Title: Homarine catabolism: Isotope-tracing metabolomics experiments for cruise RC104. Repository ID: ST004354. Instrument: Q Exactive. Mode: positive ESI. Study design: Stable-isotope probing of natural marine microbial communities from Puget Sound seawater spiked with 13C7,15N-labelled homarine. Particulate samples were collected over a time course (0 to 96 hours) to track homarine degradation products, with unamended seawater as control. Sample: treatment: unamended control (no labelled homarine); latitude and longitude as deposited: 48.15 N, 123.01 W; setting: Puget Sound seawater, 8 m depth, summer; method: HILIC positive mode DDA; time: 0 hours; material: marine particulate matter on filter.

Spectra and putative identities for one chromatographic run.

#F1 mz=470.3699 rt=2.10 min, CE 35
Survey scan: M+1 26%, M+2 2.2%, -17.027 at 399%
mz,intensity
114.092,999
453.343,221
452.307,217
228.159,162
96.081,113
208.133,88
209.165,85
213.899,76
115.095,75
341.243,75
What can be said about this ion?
Ion formula probably C24H48N5O4+.
Peaks: m/z 453.343 C24H45N4O4+ loss of NH3; m/z 228.159 C12H22NO3+; m/z 209.165 C12H21N2O+; m/z 208.133 C12H18NO2+; m/z 114.092 C6H12NO+; m/z 96.081 C6H10N+

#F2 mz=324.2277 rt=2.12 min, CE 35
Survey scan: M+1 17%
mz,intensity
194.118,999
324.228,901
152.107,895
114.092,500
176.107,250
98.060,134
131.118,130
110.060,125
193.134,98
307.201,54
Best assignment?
Likely formula C17H29N3O3 ([M+H]+, ion C17H30N3O3+).
Peaks: m/z 324.228 precursor; m/z 194.118 C11H16NO2+ loss of C6H14N2O; m/z 193.134 C11H17N2O+ loss of C6H13NO2; m/z 176.107 C11H14NO+ loss of C6H16N2O2; m/z 152.107 C9H14NO+ loss of C8H16N2O2; m/z 131.118 C6H15N2O+ loss of C11H15NO2; m/z 114.092 C6H12NO+; m/z 110.060 C6H8NO+; m/z 98.060 C5H8NO+

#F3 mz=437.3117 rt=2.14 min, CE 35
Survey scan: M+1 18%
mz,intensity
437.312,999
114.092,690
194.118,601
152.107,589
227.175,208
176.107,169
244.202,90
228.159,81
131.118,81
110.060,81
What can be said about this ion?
Likely formula C23H40N4O4 ([M+H]+, ion C23H41N4O4+).
Peaks: m/z 437.312 precursor; m/z 244.202 C12H26N3O2+ loss of C11H15NO2; m/z 228.159 C12H22NO3+; m/z 227.175 C12H23N2O2+; m/z 194.118 C11H16NO2+; m/z 176.107 C11H14NO+; m/z 152.107 C9H14NO+; m/z 131.118 C6H15N2O+; m/z 114.092 C6H12NO+; m/z 110.060 C6H8NO+

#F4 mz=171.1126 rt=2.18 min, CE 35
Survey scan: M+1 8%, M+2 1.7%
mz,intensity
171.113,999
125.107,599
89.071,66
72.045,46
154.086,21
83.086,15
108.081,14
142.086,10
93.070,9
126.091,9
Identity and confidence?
Likely formula C8H14N2O2 ([M+H]+, ion C8H15N2O2+). Class: Carboxylic acids and derivatives.
Peaks: m/z 171.113 precursor; m/z 125.107 C7H13N2+ loss of CH2O2; m/z 89.071 C3H9N2O+ loss of C5H6O; m/z 72.045 C3H6NO+ loss of C5H9NO

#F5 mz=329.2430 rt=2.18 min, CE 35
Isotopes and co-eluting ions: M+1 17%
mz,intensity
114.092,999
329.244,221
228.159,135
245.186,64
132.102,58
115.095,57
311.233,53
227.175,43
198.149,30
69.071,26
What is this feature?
Likely formula C17H32N2O4 ([M+H]+, ion C17H33N2O4+). Class: Fatty Acyls.
Peaks: m/z 329.244 precursor; m/z 311.233 C17H31N2O3+ loss of H2O; m/z 245.186 C12H25N2O3+ loss of C5H8O; m/z 228.159 C12H22NO3+ loss of C5H11NO; m/z 227.175 C12H23N2O2+ loss of C5H10O2; m/z 132.102 C6H14NO2+ loss of C11H19NO2; m/z 114.092 C6H12NO+
Chance of each structure for C17H32N2O4 [M+H]+: CCCCC(=O)NCCCCCC(=O)NCCCCCC(=O)O (in silico) (0.10); CC(C)CC(=O)NCCCCCC(=O)NCCCCCC(=O)O (in silico) (0.05); not listed (0.85)

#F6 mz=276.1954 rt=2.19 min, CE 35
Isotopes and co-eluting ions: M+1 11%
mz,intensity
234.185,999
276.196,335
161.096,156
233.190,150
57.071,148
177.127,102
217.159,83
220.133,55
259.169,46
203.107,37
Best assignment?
Composition C17H26NO2+; not identified further.
Peaks: m/z 276.196 precursor; m/z 234.185 C15H24NO+ loss of C2H2O; m/z 233.190 C16H25O+ loss of HNCO; m/z 220.133 C13H18NO2+ loss of C4H8; m/z 217.159 C15H21O+ loss of C2H5NO; m/z 177.127 C12H17O+ loss of C5H9NO; m/z 161.096 C11H13O+ loss of C6H13NO; m/z 57.071 C4H9+
Chance of each structure for C17H25NO2 [M+H]+: CC(C)(C)c1cc(C2CC(=O)N2)cc(C(C)(C)C)c1O (in silico) (0.10); 3-(3,5-ditert-butyl-2-hydroxyphenyl)prop-2-enamide, CC(C)(C)c1cc(C=CC(N)=O)c(O)c(C(C)(C)C)c1 (0.03); not listed (0.87)

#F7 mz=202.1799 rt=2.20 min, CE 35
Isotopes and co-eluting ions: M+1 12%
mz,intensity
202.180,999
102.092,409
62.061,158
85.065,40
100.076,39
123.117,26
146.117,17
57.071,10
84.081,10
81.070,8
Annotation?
Level 2: 4-Hydroxy-1-(2-hydroxyethyl)-2,2,6,6-tetramethylpiperidine | C11H23NO2 | [M+H]+ | CC1(C)CC(O)CC(C)(C)N1CCO.
Peaks: m/z 202.180 precursor; m/z 146.117 C7H16NO2+ loss of C4H8; m/z 123.117 C9H15+ loss of C2H9NO2; m/z 102.092 C5H12NO+ loss of C6H12O; m/z 85.065 C5H9O+ loss of C6H15NO; m/z 84.081 C5H10N+ tetrahydropyridinium (piperidine type); m/z 81.070 C6H9+ loss of C5H15NO2; m/z 62.061 C2H8NO+ loss of C9H16O

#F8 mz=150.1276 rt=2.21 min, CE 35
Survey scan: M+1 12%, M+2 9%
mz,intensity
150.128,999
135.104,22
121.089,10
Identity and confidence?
Composition C10H16N+; not identified further.
Peaks: m/z 150.128 precursor; m/z 135.104 C9H13N+•; m/z 121.089 C8H11N+•

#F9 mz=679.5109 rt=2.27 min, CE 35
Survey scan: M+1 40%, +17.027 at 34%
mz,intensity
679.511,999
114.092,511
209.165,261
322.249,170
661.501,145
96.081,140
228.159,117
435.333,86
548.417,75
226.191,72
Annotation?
Composition C36H67N6O6+; not identified further. Class: Lactams.
Peaks: m/z 679.511 precursor; m/z 661.501 C36H65N6O5+ loss of H2O; m/z 548.417 C30H54N5O4+ loss of C6H13NO2; m/z 322.249 C16H30N6O+•; m/z 228.159 C12H22NO3+; m/z 209.165 C12H21N2O+; m/z 114.092 C6H12NO+; m/z 96.081 C6H10N+

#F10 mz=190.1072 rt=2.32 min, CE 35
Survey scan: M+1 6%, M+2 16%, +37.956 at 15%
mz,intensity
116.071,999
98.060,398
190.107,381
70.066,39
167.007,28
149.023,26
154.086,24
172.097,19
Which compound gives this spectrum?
Composition C8H16NO4+; not identified further. Class: Carboxylic acids and derivatives.
Peaks: m/z 190.107 precursor; m/z 116.071 C5H10NO2+ loss of C3H6O2; m/z 98.060 C5H8NO+ loss of C3H8O3

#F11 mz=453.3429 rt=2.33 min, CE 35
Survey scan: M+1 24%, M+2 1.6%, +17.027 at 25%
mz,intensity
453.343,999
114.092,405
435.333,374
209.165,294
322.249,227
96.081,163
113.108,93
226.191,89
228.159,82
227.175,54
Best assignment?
Composition C24H45N4O4+; not identified further. Class: Lactams.
Peaks: m/z 453.343 precursor; m/z 228.159 C12H22NO3+; m/z 227.175 C12H23N2O2+; m/z 226.191 C12H24N3O+; m/z 209.165 C12H21N2O+; m/z 114.092 C6H12NO+; m/z 113.108 C6H13N2+; m/z 96.081 C6H10N+

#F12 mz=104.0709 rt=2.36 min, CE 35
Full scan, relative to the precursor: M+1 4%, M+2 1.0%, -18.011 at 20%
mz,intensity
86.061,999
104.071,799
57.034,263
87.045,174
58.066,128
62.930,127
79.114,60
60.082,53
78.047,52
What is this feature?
Composition C4H10NO2+; not identified further. Possibly formed in the source.
Peaks: m/z 104.071 precursor; m/z 87.045 C4H7O2+ loss of NH3; m/z 86.061 C4H8NO+ loss of H2O; m/z 60.082 C3H10N+ loss of CO2; m/z 58.066 C3H8N+ loss of CH2O2; m/z 57.034 C3H5O+ loss of CH5NO

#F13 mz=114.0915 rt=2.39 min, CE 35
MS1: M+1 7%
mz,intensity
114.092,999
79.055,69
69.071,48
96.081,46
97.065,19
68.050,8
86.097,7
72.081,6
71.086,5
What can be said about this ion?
Composition C6H12NO+; not identified further.
Peaks: m/z 114.092 precursor; m/z 97.065 C6H9O+ loss of NH3; m/z 96.081 C6H10N+ loss of H2O; m/z 86.097 C5H12N+ loss of CO; m/z 79.055 C6H7+ loss of H2O + NH3; m/z 72.081 C4H10N+ loss of C2H2O; m/z 71.086 C5H11+ loss of HNCO; m/z 69.071 C5H9+ loss of CH3NO; m/z 68.050 C4H6N+ loss of C2H6O

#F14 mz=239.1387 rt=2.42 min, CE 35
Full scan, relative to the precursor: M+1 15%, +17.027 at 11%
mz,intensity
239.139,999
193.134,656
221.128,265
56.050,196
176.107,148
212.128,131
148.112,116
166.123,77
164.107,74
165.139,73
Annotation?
Composition C12H19N2O3+; not identified further. Class: Carboxylic acids and derivatives.
Peaks: m/z 239.139 precursor; m/z 221.128 C12H17N2O2+ loss of H2O; m/z 212.128 C11H18NO3+ loss of HCN; m/z 193.134 C11H17N2O+ loss of CH2O2; m/z 176.107 C11H14NO+ loss of CH5NO2; m/z 166.123 C10H16NO+ loss of C2H3NO2; m/z 165.139 C10H17N2+ loss of C2H2O3; m/z 164.107 C10H14NO+ loss of C2H5NO2; m/z 148.112 C10H14N+ loss of C2H5NO3; m/z 56.050 C3H6N+ loss of C9H13NO3
Chance of each structure for C12H18N2O3 [M+H]+: O=C(O)C1C2CNCC(C2)C2CCCC(=O)N21 (0.04); 2-amino-6-(2-formyl-5-methylpyrrol-1-yl)hexanoic acid, Cc1ccc(C=O)n1CCCCC(N)C(=O)O (in silico) (0.04); O=C(O)C1CC2(CN1)CC1(CCCC1)NC2=O (0.03); not listed (0.89)

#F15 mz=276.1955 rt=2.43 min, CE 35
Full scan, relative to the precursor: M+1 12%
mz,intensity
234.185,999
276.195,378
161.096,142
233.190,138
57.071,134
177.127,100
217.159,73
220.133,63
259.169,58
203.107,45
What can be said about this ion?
Composition C17H26NO2+; not identified further.
Peaks: m/z 276.195 precursor; m/z 259.169 C17H23O2+ loss of NH3; m/z 234.185 C15H24NO+ loss of C2H2O; m/z 233.190 C16H25O+ loss of HNCO; m/z 220.133 C13H18NO2+ loss of C4H8; m/z 217.159 C15H21O+ loss of C2H5NO; m/z 203.107 C13H15O2+ loss of C4H11N; m/z 177.127 C12H17O+ loss of C5H9NO; m/z 161.096 C11H13O+ loss of C6H13NO; m/z 57.071 C4H9+
Chance of each structure for C17H25NO2 [M+H]+: CC(C)(C)c1cc(C2CC(=O)N2)cc(C(C)(C)C)c1O (in silico) (0.10); 3-(3,5-ditert-butyl-2-hydroxyphenyl)prop-2-enamide, CC(C)(C)c1cc(C=CC(N)=O)c(O)c(C(C)(C)C)c1 (0.03); not listed (0.87)

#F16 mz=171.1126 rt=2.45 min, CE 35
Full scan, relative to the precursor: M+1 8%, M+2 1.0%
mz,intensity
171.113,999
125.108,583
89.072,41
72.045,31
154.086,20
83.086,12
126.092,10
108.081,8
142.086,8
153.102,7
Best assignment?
Likely formula C8H14N2O2 ([M+H]+, ion C8H15N2O2+). Class: Carboxylic acids and derivatives.
Peaks: m/z 171.113 precursor; m/z 125.108 C7H13N2+ loss of CH2O2; m/z 89.072 C3H9N2O+ loss of C5H6O; m/z 72.045 C3H6NO+ loss of C5H9NO

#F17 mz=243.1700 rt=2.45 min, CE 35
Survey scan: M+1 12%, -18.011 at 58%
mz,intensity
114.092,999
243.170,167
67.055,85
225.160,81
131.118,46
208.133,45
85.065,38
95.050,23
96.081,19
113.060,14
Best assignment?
Likely formula C12H22N2O3 ([M+H]+, ion C12H23N2O3+). Class: Fatty Acyls.
Peaks: m/z 243.170 precursor; m/z 225.160 C12H21N2O2+ loss of H2O; m/z 208.133 C12H18NO2+ loss of H2O + NH3; m/z 131.118 C6H15N2O+ loss of C6H8O2; m/z 114.092 C6H12NO+ loss of C6H11NO2; m/z 67.055 C5H7+ loss of C7H16N2O3

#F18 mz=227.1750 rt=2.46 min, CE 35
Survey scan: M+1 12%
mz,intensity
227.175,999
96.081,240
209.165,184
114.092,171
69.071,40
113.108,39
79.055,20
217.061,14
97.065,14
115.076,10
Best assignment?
Composition C12H23N2O2+; not identified further.
Peaks: m/z 227.175 precursor; m/z 209.165 C12H21N2O+ loss of H2O; m/z 115.076 C6H11O2+ loss of C6H12N2; m/z 114.092 C6H12NO+ loss of C6H11NO; m/z 113.108 C6H13N2+ loss of C6H10O2; m/z 97.065 C6H9O+ loss of C6H14N2O; m/z 96.081 C6H10N+ loss of C6H13NO2; m/z 79.055 C6H7+ loss of C6H16N2O2; m/z 69.071 C5H9+ loss of C7H14N2O2

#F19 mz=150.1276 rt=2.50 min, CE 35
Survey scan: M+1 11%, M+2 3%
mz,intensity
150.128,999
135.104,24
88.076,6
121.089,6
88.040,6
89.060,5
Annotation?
Composition C10H16N+; not identified further.
Peaks: m/z 150.128 precursor; m/z 135.104 C9H13N+•; m/z 121.089 C8H11N+•

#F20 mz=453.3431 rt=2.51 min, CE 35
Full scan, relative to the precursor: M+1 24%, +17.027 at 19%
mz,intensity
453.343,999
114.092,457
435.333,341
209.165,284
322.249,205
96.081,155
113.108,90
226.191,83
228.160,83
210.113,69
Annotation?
Composition C24H45N4O4+; not identified further. Class: Lactams.
Peaks: m/z 453.343 precursor; m/z 228.160 C12H22NO3+; m/z 226.191 C12H24N3O+; m/z 210.113 C11H16NO3+; m/z 209.165 C12H21N2O+; m/z 114.092 C6H12NO+; m/z 113.108 C6H13N2+; m/z 96.081 C6H10N+
